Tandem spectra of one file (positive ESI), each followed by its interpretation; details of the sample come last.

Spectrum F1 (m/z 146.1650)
{56.050/0.139 <C3H6N+ (loss of C4H14N2)>,57.034/0.401,58.065/0.072 <C3H8N+ (loss of C4H12N2)>,60.045/0.040,72.044/0.088,72.081/1.000 <C4H10N+ (loss of C3H10N2)>,75.092/0.050 <C3H11N2+ (loss of C4H9N)>,84.081/0.238,86.060/0.063,87.044/0.068,98.060/0.071,105.070/0.064,112.112/0.305,118.086/0.039,128.070/0.085,129.139/0.131 <C7H17N2+ (loss of NH3)>,130.086/0.079,146.165/0.074 <precursor>}
Interpretation: C7H20N3+; most likely C7H19N3 as [M+H]+. No structure assigned. Class: Organonitrogen compounds. Retention time: 98 s. Energy setting: 40.
Chance of each structure for C7H19N3 [M+H]+: spermidine, NCCCCNCCCN 0.39; other 0.61

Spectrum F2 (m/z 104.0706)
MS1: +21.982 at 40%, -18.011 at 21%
{56.050/0.078 <C3H6N+ (loss of CH4O2)>,58.065/1.000 <C3H8N+ (loss of CH2O2)>,60.081/0.280 <C3H10N+ (loss of CO2)>,61.011/0.217,62.060/0.064 <C2H8NO+ (loss of C2H2O)>,67.913/0.045,87.044/0.143 <C4H7O2+ (loss of NH3)>,97.908/0.054,104.071/0.182 <precursor>}
Interpretation: Ion formula C4H10NO2+; adduct and structure open. Class: Carboxylic acids and derivatives. Retention time: 200 s. Energy setting: 40.

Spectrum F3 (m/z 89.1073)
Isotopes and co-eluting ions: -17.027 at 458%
{72.044/0.070,72.081/1.000 <C4H10N+ (loss of NH3)>}
Interpretation: C4H13N2+; most likely C4H12N2 as [M+H]+. No structure assigned. Class: Organonitrogen compounds. Retention time: 173 s. Energy setting: 40.
Chance of each structure for C4H12N2 [M+H]+: Putrescine, NCCCCN 0.36; 1,1-Dimethylethylenediamine, CN(C)CCN 0.05; other 0.59

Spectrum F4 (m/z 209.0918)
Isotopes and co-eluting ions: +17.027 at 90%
{70.065/1.000 <C4H8N+>,73.928/0.115,84.044/0.585 <C4H6NO+>,110.071/0.531,120.081/0.284 <C8H10N+ (loss of C2H3NO3)>,121.084/0.377,181.096/0.374 <C9H13N2O2+ (loss of CO)>}
Interpretation: Ion formula C10H13N2O3+; adduct and structure open. Class: Carboxylic acids and derivatives. Retention time: 188 s. Energy setting: 40.
Chance of each structure: Cyclo(Pro-Glu), O=C(O)CCC1NC(=O)C2CCCN2C1=O as [M+H-H2O]+ 0.22; 1,7-diazatricyclo[7.3.0.03,7]dodecane-2,6,8-trione, O=C1C2CCC(=O)N2C(=O)C2CCCN12 as [M+H]+ 0.04; CC1NC(C(=O)N2CCCC2C(=O)O)=CO1 as [M+H-H2O]+ 0.04; other 0.70

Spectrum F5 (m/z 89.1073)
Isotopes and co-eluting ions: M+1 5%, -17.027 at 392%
{72.044/0.040,72.081/1.000 <C4H10N+ (loss of NH3)>}
Interpretation: C4H13N2+; most likely C4H12N2 as [M+H]+. No structure assigned. Class: Organonitrogen compounds. Retention time: 113 s. Energy setting: 40.
Chance of each structure for C4H12N2 [M+H]+: Putrescine, NCCCCN 0.16; 1,1-Dimethylethylenediamine, CN(C)CCN 0.04; N'-methylpropane-1,3-diamine, CNCCCN 0.04; N-Ethylethylenediamine, CCNCCN 0.04; other 0.72

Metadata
Organism: Mus musculus
Mass spectrometer: Thermo Q Exactive Orbitrap
Run details: extract: 80% methanol; material: T cells; chromatography: HILIC; XBridge Amide (100 x 4.6mm,3.5um)
